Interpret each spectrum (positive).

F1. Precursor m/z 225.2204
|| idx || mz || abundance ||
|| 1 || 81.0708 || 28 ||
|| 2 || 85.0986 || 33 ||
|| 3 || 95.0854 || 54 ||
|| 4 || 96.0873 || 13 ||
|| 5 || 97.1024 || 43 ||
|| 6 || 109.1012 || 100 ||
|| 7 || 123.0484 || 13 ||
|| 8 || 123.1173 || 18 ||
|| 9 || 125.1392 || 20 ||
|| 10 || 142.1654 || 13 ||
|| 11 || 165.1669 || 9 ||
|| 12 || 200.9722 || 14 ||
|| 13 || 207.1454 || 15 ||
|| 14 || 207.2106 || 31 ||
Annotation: Ion formula C15H29O+; adduct and structure open. It comes off at 7.3 min.
Annotated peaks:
81.0708 C6H9+
95.0854 C7H11+
97.1024 C7H13+
109.1012 C8H13+
123.1173 C9H15+
207.2106 C15H27+

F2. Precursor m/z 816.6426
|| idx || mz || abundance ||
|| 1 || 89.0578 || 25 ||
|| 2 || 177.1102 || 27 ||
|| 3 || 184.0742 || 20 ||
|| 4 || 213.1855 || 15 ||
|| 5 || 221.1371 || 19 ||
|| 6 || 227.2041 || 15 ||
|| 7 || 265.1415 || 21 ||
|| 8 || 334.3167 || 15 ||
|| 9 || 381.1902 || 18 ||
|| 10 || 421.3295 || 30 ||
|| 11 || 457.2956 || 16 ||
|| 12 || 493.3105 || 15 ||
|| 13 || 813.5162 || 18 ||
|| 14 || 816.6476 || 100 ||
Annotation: [M+H]+ of PC 38:1, C46H90NO8P (rule-based lipid annotation). It comes off at 8.5 min.
Annotated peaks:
213.1855 C13H25O2+
265.1415 C15H21O4+
421.3295 C26H45O4+
816.6476 C46H91NO8P+ (precursor)

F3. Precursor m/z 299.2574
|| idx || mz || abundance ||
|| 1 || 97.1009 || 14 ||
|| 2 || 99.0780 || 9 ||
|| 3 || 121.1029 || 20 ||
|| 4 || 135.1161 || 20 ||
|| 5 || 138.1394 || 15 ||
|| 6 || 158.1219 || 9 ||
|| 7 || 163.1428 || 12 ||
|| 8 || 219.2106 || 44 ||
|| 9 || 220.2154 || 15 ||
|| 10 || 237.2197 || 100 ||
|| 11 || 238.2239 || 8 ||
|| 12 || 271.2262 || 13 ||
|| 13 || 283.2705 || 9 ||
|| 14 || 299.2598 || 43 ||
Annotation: Ion formula C18H35O3+; adduct and structure open. It comes off at 7.3 min.
Annotated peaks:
97.1009 C7H13+
135.1161 C10H15+
219.2106 C16H27+
237.2197 C16H29O+
271.2262 C16H31O3+
299.2598 C18H35O3+ (precursor)

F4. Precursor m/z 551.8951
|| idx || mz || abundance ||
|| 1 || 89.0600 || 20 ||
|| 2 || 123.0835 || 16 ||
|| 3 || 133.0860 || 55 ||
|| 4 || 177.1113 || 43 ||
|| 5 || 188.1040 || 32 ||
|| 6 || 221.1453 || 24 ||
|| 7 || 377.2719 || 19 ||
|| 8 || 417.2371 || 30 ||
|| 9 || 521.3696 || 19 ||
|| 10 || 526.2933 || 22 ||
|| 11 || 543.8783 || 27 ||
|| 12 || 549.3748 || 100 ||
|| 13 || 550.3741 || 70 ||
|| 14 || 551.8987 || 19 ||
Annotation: Not annotated. It comes off at 8.3 min.

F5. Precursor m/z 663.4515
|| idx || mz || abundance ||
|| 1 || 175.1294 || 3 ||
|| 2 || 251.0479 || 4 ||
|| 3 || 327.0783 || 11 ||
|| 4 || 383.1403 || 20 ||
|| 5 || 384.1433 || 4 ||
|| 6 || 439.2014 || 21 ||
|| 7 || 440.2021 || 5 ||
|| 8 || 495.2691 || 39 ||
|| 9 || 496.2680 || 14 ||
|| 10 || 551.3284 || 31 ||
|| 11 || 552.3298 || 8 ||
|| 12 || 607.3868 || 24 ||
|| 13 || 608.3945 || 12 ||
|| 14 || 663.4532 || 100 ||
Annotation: Neutral formula C42H63O4P ([M+H]+); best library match Tris(2,4-di-tert-butylphenyl)phosphate, SMILES CC(C)(C)c1ccc(OP(=O)(Oc2ccc(C(C)(C)C)cc2C(C)(C)C)Oc2ccc(C(C)(C)C)cc2C(C)(C)C)c(C(C)(C)C)c1. (Organic acids and derivatives > Organic phosphoric acids and derivatives). It comes off at 9.3 min.
Annotated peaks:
383.1403 C22H24O4P+
439.2014 C26H32O4P+
495.2691 C30H40O4P+
551.3284 C34H48O4P+
607.3868 C38H56O4P+
663.4532 C42H64O4P+ (precursor)

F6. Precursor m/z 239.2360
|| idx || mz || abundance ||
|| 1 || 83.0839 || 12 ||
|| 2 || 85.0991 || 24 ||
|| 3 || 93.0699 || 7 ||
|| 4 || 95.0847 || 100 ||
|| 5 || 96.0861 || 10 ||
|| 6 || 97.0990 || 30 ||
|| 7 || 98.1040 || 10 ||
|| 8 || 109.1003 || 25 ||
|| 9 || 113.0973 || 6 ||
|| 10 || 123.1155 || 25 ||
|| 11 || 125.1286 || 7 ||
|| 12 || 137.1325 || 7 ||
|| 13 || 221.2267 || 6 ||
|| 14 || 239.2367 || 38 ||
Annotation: Ion formula C16H31O+; adduct and structure open. Class: Fatty Acyls. It comes off at 7.7 min.
Annotated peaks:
93.0699 C7H9+
95.0847 C7H11+
109.1003 C8H13+
113.0973 C7H13O+
123.1155 C9H15+
137.1325 C10H17+
221.2267 C16H29+
239.2367 C16H31O+ (precursor)

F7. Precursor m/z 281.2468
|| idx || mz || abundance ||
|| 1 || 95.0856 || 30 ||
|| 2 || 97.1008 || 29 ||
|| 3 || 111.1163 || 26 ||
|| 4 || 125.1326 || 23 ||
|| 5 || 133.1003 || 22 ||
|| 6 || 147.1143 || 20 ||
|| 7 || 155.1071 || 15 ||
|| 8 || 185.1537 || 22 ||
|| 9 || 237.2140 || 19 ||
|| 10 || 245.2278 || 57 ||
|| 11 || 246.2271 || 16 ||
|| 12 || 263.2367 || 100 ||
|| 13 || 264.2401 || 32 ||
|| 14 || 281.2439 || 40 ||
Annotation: Ion formula C18H33O2+; adduct and structure open. Class: Fatty Acyls. It comes off at 7.4 min.
Annotated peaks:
95.0856 C7H11+
97.1008 C7H13+
111.1163 C8H15+
125.1326 C9H17+
133.1003 C10H13+
155.1071 C9H15O2+
185.1537 C11H21O2+
245.2278 C18H29+
263.2367 C18H31O+
281.2439 C18H33O2+ (precursor)

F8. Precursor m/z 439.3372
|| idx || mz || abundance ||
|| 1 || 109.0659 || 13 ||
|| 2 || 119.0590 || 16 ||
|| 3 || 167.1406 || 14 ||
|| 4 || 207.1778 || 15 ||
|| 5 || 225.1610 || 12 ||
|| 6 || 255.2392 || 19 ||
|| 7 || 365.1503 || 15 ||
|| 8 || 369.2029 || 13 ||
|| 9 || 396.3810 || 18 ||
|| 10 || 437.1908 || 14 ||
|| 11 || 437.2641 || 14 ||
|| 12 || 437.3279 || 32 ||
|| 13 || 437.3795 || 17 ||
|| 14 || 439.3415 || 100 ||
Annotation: Unknown. It comes off at 8.3 min.

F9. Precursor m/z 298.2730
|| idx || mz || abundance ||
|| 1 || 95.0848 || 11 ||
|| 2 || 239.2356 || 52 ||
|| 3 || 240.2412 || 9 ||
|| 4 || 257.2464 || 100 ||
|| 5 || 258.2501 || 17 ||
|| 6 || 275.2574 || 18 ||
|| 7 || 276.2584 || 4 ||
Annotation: Ion formula C18H36NO2+; adduct and structure open. It comes off at 7.7 min.
Annotated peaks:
95.0848 C7H11+
239.2356 C16H31O+
257.2464 C16H33O2+

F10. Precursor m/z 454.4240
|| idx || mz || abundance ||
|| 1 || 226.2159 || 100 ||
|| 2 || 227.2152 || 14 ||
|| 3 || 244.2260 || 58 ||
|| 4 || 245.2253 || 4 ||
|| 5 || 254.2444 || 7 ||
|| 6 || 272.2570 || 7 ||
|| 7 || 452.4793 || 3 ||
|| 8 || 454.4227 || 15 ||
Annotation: Likely formula C28H55NO3 ([M+H]+, ion C28H56NO3+). Class: Fatty Acyls. It comes off at 9.2 min.
Annotated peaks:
226.2159 C14H28NO+
244.2260 C14H30NO2+
272.2570 C16H34NO2+
454.4227 C28H56NO3+ (precursor)
Ranked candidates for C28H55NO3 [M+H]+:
CCCCCCCCCCCCCC(=O)OCCNC(=O)CCCCCCCCCCC (in silico): 0.16
N-dodecanoyl-N-(2-hydroxyethyl)tetradecanamide, CCCCCCCCCCCCCC(=O)N(CCO)C(=O)CCCCCCCCCCC: 0.04
something else: 0.80

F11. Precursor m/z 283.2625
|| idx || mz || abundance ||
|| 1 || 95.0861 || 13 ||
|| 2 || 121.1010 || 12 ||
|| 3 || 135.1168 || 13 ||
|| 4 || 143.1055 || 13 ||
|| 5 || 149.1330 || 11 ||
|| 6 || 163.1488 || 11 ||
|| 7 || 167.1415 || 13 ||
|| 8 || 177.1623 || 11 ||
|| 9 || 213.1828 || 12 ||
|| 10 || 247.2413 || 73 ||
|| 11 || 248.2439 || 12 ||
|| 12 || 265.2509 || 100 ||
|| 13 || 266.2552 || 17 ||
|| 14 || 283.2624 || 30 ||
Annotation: Ion formula C18H35O2+; adduct and structure open. It comes off at 7.8 min.
Annotated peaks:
95.0861 C7H11+
121.1010 C9H13+
135.1168 C10H15+
143.1055 C8H15O2+
149.1330 C11H17+
167.1415 C11H19O+
247.2413 C18H31+
265.2509 C18H33O+
283.2624 C18H35O2+ (precursor)

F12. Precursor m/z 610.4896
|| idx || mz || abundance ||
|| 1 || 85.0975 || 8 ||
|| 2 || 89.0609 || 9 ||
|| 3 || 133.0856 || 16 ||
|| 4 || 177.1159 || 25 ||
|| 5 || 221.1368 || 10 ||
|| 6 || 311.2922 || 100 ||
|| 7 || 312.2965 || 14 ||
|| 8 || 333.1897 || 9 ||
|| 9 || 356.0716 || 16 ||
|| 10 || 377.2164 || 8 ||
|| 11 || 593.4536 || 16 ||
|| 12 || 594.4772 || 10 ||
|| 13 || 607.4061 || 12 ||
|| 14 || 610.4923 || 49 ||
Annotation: Ion formula C32H68NO9+; adduct and structure open. Another ion of the same compound would help confirm this. It comes off at 8.2 min.
Annotated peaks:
311.2922 C20H39O2+
333.1897 C16H29O7+
610.4923 C32H68NO9+ (precursor)

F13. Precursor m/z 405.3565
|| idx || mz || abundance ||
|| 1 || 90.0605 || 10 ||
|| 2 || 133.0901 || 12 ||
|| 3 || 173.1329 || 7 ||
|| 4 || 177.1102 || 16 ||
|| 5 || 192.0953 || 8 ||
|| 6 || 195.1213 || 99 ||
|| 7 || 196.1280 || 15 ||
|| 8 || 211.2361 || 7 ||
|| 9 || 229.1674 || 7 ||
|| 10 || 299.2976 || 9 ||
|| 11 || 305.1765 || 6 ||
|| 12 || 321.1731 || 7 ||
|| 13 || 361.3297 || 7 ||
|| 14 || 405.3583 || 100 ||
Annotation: Likely formula C23H48O5 ([M+H]+, ion C23H49O5+). Class: Organooxygen compounds. It comes off at 7.8 min.
Annotated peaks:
173.1329 C13H17+
195.1213 C8H19O5+
361.3297 C21H45O4+
405.3583 C23H49O5+ (precursor)
Ranked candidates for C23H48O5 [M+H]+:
2-[2-[2-(2-pentadecoxyethoxy)ethoxy]ethoxy]ethanol, CCCCCCCCCCCCCCCOCCOCCOCCOCCO: 0.30
1-[2-[2-[2-(2-pentoxyethoxy)ethoxy]ethoxy]ethoxy]decane, CCCCCCCCCCOCCOCCOCCOCCOCCCCC: 0.05
1-[2-[2-[2-(2-heptoxyethoxy)ethoxy]ethoxy]ethoxy]octane, CCCCCCCCOCCOCCOCCOCCOCCCCCCC: 0.05
something else: 0.60

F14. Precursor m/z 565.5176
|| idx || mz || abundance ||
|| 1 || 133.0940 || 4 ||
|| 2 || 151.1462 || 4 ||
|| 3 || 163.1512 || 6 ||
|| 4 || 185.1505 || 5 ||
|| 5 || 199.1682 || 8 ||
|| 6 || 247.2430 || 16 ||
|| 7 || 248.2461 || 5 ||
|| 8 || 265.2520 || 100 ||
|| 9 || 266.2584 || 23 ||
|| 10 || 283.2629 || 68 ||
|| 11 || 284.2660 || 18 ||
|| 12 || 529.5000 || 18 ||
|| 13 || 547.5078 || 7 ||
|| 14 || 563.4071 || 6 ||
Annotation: Ion formula C36H69O4+; adduct and structure open. Class: Fatty Acyls. It comes off at 7.8 min.
Annotated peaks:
199.1682 C12H23O2+
247.2430 C18H31+
265.2520 C18H33O+
283.2629 C18H35O2+
529.5000 C36H65O2+
547.5078 C36H67O3+

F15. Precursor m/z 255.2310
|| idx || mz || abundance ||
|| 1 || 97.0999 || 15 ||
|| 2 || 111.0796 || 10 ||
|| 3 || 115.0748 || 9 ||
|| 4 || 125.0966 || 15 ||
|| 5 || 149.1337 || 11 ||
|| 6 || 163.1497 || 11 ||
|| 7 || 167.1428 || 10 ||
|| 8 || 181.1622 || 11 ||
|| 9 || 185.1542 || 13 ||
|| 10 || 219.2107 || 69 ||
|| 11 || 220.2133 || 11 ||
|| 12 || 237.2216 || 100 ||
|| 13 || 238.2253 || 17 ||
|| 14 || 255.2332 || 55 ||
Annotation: Ion formula C16H31O2+; adduct and structure open. It comes off at 7.2 min.
Annotated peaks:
97.0999 C7H13+
111.0796 C7H11O+
115.0748 C6H11O2+
125.0966 C8H13O+
167.1428 C11H19O+
185.1542 C11H21O2+
219.2107 C16H27+
237.2216 C16H29O+
255.2332 C16H31O2+ (precursor)

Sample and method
Organism: Homo sapiens
MS platform: maXis
Preparation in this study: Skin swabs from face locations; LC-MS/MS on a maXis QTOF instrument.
Material: facial skin swab
Treatment: Colgate facial cleanser
Time: day 1, 8 hours after first use
Project: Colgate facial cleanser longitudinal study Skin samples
